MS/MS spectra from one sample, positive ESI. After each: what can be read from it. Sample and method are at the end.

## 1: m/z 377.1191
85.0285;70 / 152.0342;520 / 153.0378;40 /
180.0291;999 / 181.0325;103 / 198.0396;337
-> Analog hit: HMBOA + O-Hex | COc1ccc2c(c1)OC(OC1OC(CO)C(O)C(O)C1O)C(=O)N2 | [M+NH4]+ | delta +1.9793 | +O -CH2. (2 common, 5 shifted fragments) Formula C14H17NO10, [M+NH4]+. The link is tentative. It comes off at 0.7 min.
Peak formulas, by exact mass: 198.0396: C8H8NO5+; 180.0291: C8H6NO4+; 152.0342: C7H6NO3+; 85.0285: C4H5O2+

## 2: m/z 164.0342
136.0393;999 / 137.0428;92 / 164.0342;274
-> The ion is C8H6NO3+. It comes off at 0.8 min.
Structure candidates for C8H5NO3 [M+H]+, most likely first: 6-hydroxy-1,3-benzoxazole-2-carbaldehyde, O=Cc1nc2ccc(O)cc2o1 (0.24); 5-hydroxy-1,3-benzoxazole-2-carbaldehyde, O=Cc1nc2cc(O)ccc2o1 (0.12); not listed (0.64)
Peak formulas, by exact mass: 164.0342: precursor; 136.0393: C7H6NO2+ (CO lost)

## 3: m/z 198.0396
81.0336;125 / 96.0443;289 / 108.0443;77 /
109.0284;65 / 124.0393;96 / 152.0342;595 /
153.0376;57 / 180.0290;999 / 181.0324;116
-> The ion is C8H8NO5+. It comes off at 0.9 min.
Peak formulas, by exact mass: 180.0290: C8H6NO4+ (H2O lost); 152.0342: C7H6NO3+ (CH2O2 lost); 124.0393: C6H6NO2+ (C2H2O3 lost); 109.0284: C6H5O2+ (C2H3NO3 lost); 108.0443: C6H6NO+ (C2H2O4 lost); 96.0443: C5H6NO+; 81.0336: C5H5O+

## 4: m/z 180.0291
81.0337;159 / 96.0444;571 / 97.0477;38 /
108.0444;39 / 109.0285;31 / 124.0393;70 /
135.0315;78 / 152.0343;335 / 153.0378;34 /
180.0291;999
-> The ion is C8H6NO4+. Possibly an in-source product of scan 3. It comes off at 0.9 min.
Peak formulas, by exact mass: 180.0291: precursor; 152.0343: C7H6NO3+ (CO lost); 135.0315: C7H5NO2+•; 124.0393: C6H6NO2+ (C2O2 lost); 109.0285: C6H5O2+ (C2HNO2 lost); 108.0444: C6H6NO+ (C2O3 lost); 96.0444: C5H6NO+ (C3O3 lost); 81.0337: C5H5O+ (C3HNO3 lost)

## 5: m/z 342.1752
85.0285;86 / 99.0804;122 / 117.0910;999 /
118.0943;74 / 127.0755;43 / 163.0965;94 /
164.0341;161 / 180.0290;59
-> Likely formula C13H24O9 ([M+NH4]+, ion C13H28NO9+). Likely class: Fatty Acyls. It comes off at 1.0 min.
Peak formulas, by exact mass: 180.0290: C8H6NO4+; 164.0341: C8H6NO3+; 163.0965: C7H15O4+; 127.0755: C7H11O2+; 117.0910: C6H13O2+; 99.0804: C6H11O+; 85.0285: C4H5O2+

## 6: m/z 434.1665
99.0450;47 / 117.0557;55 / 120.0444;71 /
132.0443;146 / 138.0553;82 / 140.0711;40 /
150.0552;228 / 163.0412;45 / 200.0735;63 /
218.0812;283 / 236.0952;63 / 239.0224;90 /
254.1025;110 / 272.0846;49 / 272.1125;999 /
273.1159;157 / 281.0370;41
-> Likely formula C18H27NO11 ([M+H]+, ion C18H28NO11+). It comes off at 1.0 min.
Structure candidates for C18H27NO11 [M+H]+, most likely first: O=C(O)c1ccccc1NCC(O)C(OC1OC(CO)C(O)C(O)C1O)C(O)CO (in silico) (0.11); O=C(O)c1ccccc1NCC(O)C(O)C(O)COC1OC(CO)C(O)C(O)C1O (in silico) (0.06); O=C(O)c1ccccc1NCC(O)C(O)C(CO)OC1OC(CO)C(O)C(O)C1O (in silico) (0.03); not listed (0.80)
Peak formulas, by exact mass: 272.1125: C12H18NO6+; 254.1025: C12H16NO5+; 218.0812: C12H12NO3+; 150.0552: C8H8NO2+; 140.0711: C7H10NO2+; 138.0553: C7H8NO2+; 132.0443: C8H6NO+; 120.0444: C7H6NO+; 99.0450: C5H7O2+

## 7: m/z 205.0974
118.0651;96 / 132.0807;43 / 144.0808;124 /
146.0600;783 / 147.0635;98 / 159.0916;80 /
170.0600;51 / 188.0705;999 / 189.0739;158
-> Tryptophan, C11H12N2O2, [M+H]+, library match (level 2). SMILES NC(Cc1c[nH]c2ccccc12)C(=O)O The spectrum does not separate it from O=C(O)CNCc1c[nH]c2ccccc12. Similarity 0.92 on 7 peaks. It comes off at 1.0 min.
Peak formulas, by exact mass: 188.0705: C11H10NO2+ (NH3 lost); 170.0600: C11H8NO+ (H2O + NH3 lost); 159.0916: C10H11N2+ (CH2O2 lost); 146.0600: C9H8NO+ (C2H5NO lost); 144.0808: C10H10N+ (CH3NO2 lost); 132.0807: C9H10N+ (C2H3NO2 lost); 118.0651: C8H8N+ (C3H5NO2 lost)

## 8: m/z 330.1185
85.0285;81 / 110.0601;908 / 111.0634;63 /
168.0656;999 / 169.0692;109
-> The ion is C14H20NO8+. Likely class: Organooxygen compounds. It comes off at 1.1 min.
Peak formulas, by exact mass: 168.0656: C8H10NO3+; 110.0601: C6H8NO+; 85.0285: C4H5O2+

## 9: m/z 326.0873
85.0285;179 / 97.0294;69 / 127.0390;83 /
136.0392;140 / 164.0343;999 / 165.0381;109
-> Likely formula C14H15NO8 ([M+H]+, ion C14H16NO8+). It comes off at 1.2 min.
Structure candidates, most likely first: DIBOA + O-Hex, O=C1C(OC2OC(CO)C(O)C(O)C2O)Oc2ccccc2N1O as [M+H-H2O]+ (0.06); O=C1Nc2c(OC3OC(CO)C(O)C(O)C3O)cccc2C1=O as [M+H]+ (in silico) (0.04); O=C1Nc2ccc(OC3OC(CO)C(O)C(O)C3O)cc2C1=O as [M+H]+ (in silico) (0.03); not listed (0.87)
Peak formulas, by exact mass: 164.0343: C8H6NO3+; 136.0392: C7H6NO2+; 127.0390: C6H7O3+; 97.0294: C5H5O2+; 85.0285: C4H5O2+

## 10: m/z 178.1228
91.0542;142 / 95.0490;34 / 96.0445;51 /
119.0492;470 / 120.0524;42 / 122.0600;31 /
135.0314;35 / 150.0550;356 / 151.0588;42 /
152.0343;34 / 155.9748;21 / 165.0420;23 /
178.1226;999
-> The ion is C11H16NO+. It comes off at 1.2 min.
Structure candidates for C11H16NO [M]+, most likely first: [(E)-2-(4-hydroxyphenyl)ethenyl]-trimethylazanium, C[N+](C)(C)C=Cc1ccc(O)cc1 (0.30); not listed (0.70)
Peak formulas, by exact mass: 178.1226: precursor; 122.0600: C7H8NO+ (C4H8 lost); 119.0492: C8H7O+ (C3H9N lost); 96.0445: C5H6NO+ (C6H10 lost); 95.0490: C6H7O+ (C5H9N lost); 91.0542: C7H7+ (C4H9NO lost)

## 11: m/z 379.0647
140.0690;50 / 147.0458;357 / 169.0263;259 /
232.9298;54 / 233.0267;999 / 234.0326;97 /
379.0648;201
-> Not annotated. It comes off at 1.3 min.

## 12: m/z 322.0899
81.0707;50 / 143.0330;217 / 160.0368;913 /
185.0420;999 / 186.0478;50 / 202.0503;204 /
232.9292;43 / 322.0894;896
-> Likely formula C13H17NO7 ([M+Na]+, ion C13H17NNaO7+). It comes off at 1.4 min.
Structure candidates for C13H17NO7 [M+Na]+, most likely first: anthraniloyl-O-glucose, Nc1ccccc1C(=O)OC1OC(CO)C(O)C(O)C1O (0.36); O=C(O)c1ccccc1NC1OC(CO)C(O)C(O)C1O (0.07); not listed (0.57)
Peak formulas, by exact mass: 322.0894: precursor; 202.0503: C11H8NO3+; 185.0420: C6H10NaO5+; 160.0368: C7H7NNaO2+; 143.0330: C6H7O4+; 81.0707: C6H9+

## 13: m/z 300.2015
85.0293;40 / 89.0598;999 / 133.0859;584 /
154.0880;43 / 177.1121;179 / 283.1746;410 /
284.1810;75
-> Best structure, with high confidence: Hexaethylene glycol, OCCOCCOCCOCCOCCOCCO (C12H26O7, [M+NH4]+). Likely class: Organooxygen compounds. It comes off at 1.5 min.
Structure candidates for C12H26O7 [M+NH4]+, most likely first: Hexaethylene glycol, OCCOCCOCCOCCOCCOCCO (0.92); not listed (0.08)
Peak formulas, by exact mass: 283.1746: C12H27O7+ (NH3 lost); 133.0859: C6H13O3+ (*CCOCCOCCO); 89.0598: C4H9O2+ (*CCOCCO); 85.0293: C4H5O2+

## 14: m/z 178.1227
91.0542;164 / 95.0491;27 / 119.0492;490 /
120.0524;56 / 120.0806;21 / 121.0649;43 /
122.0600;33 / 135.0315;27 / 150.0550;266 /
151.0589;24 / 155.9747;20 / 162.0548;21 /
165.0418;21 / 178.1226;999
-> The ion is C11H16NO+. It comes off at 1.6 min.
Peak formulas, by exact mass: 178.1226: precursor; 122.0600: C7H8NO+ (C4H8 lost); 121.0649: C8H9O+ (C3H7N lost); 120.0806: C8H10N+ (C3H6O lost); 119.0492: C8H7O+ (C3H9N lost); 95.0491: C6H7O+ (C5H9N lost); 91.0542: C7H7+ (C4H9NO lost)

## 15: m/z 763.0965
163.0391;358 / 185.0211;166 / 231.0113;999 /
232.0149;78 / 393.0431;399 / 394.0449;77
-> The ion is C30H28NaO22+. It comes off at 1.6 min.
Structure candidates for C15H14O11 [2M+Na]+, most likely first: 2-O-Caffeoylhydroxycitric acid, O=C(O)CC(O)(C(=O)O)C(OC(=O)C=Cc1ccc(O)c(O)c1)C(=O)O (0.30); not listed (0.70)
Peak formulas, by exact mass: 393.0431: C15H14NaO11+; 231.0113: C6H8NaO8+; 185.0211: C9H6NaO3+; 163.0391: C9H7O3+

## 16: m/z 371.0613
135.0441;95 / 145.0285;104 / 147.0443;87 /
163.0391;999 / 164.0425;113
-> Likely formula C15H14O11 ([M+H]+, ion C15H15O11+). It comes off at 1.6 min.
Structure candidates for C15H14O11 [M+H]+, most likely first: 2-O-Caffeoylhydroxycitric acid, O=C(O)CC(O)(C(=O)O)C(OC(=O)C=Cc1ccc(O)c(O)c1)C(=O)O (0.17); not listed (0.83)
Peak formulas, by exact mass: 163.0391: C9H7O3+; 147.0443: C9H7O2+; 145.0285: C9H5O2+; 135.0441: C8H7O2+

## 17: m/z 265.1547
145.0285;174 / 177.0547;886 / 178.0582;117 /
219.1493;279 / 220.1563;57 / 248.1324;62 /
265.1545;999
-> Best structure, with high confidence: Feruloylputrescine, COc1cc(C=CC(=O)NCCCCN)ccc1O (C14H20N2O3, [M+H]+). Likely class: Cinnamic acids and derivatives. It comes off at 1.7 min.
Structure candidates for C14H20N2O3 [M+H]+, most likely first: Feruloylputrescine, COc1cc(C=CC(=O)NCCCCN)ccc1O (0.96); not listed (0.04)
Peak formulas, by exact mass: 265.1545: precursor; 219.1493: C13H19N2O+ (CH2O2 lost); 177.0547: C10H9O3+ feruloyl acylium; 145.0285: C9H5O2+

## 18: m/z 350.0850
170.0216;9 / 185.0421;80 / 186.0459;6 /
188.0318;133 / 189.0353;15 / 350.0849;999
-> Likely formula C14H17NO8 ([M+Na]+, ion C14H17NNaO8+). It comes off at 1.7 min.
Structure candidates for C14H17NO8 [M+Na]+, most likely first: HBOA + O-Hex, O=C1Nc2ccccc2OC1OC1OC(CO)C(O)C(O)C1O (0.34); O=C1Oc2ccccc2NC1OC1OC(CO)C(O)C(O)C1O (0.05); not listed (0.61)
Peak formulas, by exact mass: 350.0849: precursor; 188.0318: C8H7NNaO3+; 185.0421: C6H10NaO5+; 170.0216: C8H5NNaO2+

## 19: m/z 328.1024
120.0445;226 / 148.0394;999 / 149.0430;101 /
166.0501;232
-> Likely formula C14H17NO8 ([M+H]+, ion C14H18NO8+). It comes off at 1.7 min.
Structure candidates for C14H17NO8 [M+H]+, most likely first: HBOA + O-Hex, O=C1Nc2ccccc2OC1OC1OC(CO)C(O)C(O)C1O (0.37); O=C1Oc2ccccc2NC1OC1OC(CO)C(O)C(O)C1O (0.11); not listed (0.52)
Peak formulas, by exact mass: 166.0501: C8H8NO3+; 148.0394: C8H6NO2+; 120.0445: C7H6NO+

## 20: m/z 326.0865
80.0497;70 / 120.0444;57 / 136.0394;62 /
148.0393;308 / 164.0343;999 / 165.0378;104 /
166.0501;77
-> The ion is C14H16NO8+. It comes off at 1.7 min.
Peak formulas, by exact mass: 166.0501: C8H8NO3+; 164.0343: C8H6NO3+; 148.0393: C8H6NO2+; 136.0394: C7H6NO2+; 120.0444: C7H6NO+; 80.0497: C5H6N+

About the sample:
Organism or sample type: Zea mays
Acquired on: Q-Exactive
Preparation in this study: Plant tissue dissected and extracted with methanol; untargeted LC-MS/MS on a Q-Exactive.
Treatment: untreated control
Material: corn plant tissue
Extract: methanol
Study: Corn-Bacillus Interaction V
Accession: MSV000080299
